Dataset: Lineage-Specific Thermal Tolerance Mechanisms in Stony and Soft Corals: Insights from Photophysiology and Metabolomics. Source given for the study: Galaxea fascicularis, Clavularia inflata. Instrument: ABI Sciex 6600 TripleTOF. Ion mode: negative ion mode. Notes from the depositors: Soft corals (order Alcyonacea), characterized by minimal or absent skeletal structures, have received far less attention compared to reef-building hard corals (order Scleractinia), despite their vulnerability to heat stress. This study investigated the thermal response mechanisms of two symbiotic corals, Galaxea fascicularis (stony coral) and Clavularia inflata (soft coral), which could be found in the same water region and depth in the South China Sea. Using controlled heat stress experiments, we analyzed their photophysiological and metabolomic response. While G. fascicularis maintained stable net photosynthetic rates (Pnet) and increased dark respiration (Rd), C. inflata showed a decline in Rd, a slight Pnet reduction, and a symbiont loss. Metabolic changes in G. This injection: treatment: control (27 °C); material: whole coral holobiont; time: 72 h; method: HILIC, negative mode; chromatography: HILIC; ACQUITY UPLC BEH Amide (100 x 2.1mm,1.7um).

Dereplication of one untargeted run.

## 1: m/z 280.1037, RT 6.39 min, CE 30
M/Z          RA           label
58.028       8
59.015       9
72.994       23           C2HO3-
73.032       9
86.025       19           C3H4NO2-
91.037       8
109.025      11
114.057      77           C5H8NO2-
132.066      46           C5H10NO3-
144.064      26
147.029      100          C5H7O5-
190.080      14
208.080      51           C7H14NO6- (loss of C3H4O2)
208.094      18
Interpretation: Composition C10H18NO8-; not identified further. Estimated probability 0.97.

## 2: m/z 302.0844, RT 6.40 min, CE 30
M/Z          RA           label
61.988       13
72.995       15
131.080      15
138.017      19           C4H5NNaO3-
144.112      22
147.035      15
152.032      29           C5H7NNaO3-
154.050      100
173.106      19
180.030      16           C8H6NO4-
183.996      19
210.055      16
230.114      13
284.059      15
Interpretation: Composition C10H17NNaO8-; not identified further. This ion alone may not settle the call. Estimated probability 0.95.

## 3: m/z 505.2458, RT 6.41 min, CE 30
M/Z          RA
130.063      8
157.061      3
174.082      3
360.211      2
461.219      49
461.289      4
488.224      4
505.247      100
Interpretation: Unknown.
